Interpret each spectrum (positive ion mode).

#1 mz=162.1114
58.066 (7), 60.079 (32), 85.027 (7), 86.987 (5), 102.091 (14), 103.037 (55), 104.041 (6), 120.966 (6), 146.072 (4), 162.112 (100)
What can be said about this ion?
Ion formula C7H16NO3+; adduct and structure open. tR 3.0 min.
Assigned peaks: m/z 58.066 C3H8N+ loss of C4H8O3 | m/z 60.079 C3H10N+ loss of C4H6O3 | m/z 102.091 C5H12NO+ loss of C2H4O2 | m/z 103.037 C4H7O3+ loss of C3H9N | m/z 162.112 C7H16NO3+ (precursor)

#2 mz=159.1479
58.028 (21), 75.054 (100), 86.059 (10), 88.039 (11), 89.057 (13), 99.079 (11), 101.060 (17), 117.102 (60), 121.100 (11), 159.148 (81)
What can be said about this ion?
Likely formula C8H18N2O ([M+H]+, ion C8H19N2O+). tR 16.8 min.
Assigned peaks: m/z 58.028 C2H4NO+ loss of C6H15N | m/z 75.054 C2H7N2O+ loss of C6H12 | m/z 117.102 C5H13N2O+ loss of C3H6 | m/z 159.148 C8H19N2O+ (precursor)

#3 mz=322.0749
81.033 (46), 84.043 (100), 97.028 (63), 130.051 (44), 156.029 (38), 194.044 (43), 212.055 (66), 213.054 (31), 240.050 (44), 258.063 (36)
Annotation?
Likely formula C11H15NO10 ([M+H]+, ion C11H16NO10+). Likely class: Carboxylic acids and derivatives. tR 3.5 min.
Assigned peaks: m/z 81.033 C5H5O+ | m/z 84.043 C4H6NO+ | m/z 97.028 C5H5O2+ | m/z 156.029 C6H6NO4+ loss of C5H10O6 | m/z 194.044 C9H8NO4+ loss of C2H8O6 | m/z 212.055 C9H10NO5+ loss of C2H6O5 | m/z 240.050 C10H10NO6+ loss of CH6O4
Ranked candidates for C11H15NO10 [M+H]+: O=C(O)CCC(NC(=O)CC(O)(CC(=O)O)C(=O)O)C(=O)O, p=9% | O=C(O)CCC(NC(=O)C(O)(CC(=O)O)CC(=O)O)C(=O)O, p=9% | NC(CCC(=O)O)C(=O)OC(CC(=O)O)(CC(=O)O)C(=O)O, p=7% | none of these, p=75%

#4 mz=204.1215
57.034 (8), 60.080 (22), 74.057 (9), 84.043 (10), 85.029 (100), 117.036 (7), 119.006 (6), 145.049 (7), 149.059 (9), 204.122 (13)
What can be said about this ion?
Ion formula C9H18NO4+; adduct and structure open. tR 3.6 min.
Assigned peaks: m/z 57.034 C3H5O+ loss of C6H13NO3 | m/z 60.080 C3H10N+ loss of C6H8O4 | m/z 84.043 C4H6NO+ loss of C5H12O3 | m/z 85.029 C4H5O2+ loss of C5H13NO2 | m/z 145.049 C6H9O4+ loss of C3H9N | m/z 204.122 C9H18NO4+ (precursor)

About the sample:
Species named by the depositors: Homo sapiens
Instrument: 6545 Q-TOF LC/MS
Dataset: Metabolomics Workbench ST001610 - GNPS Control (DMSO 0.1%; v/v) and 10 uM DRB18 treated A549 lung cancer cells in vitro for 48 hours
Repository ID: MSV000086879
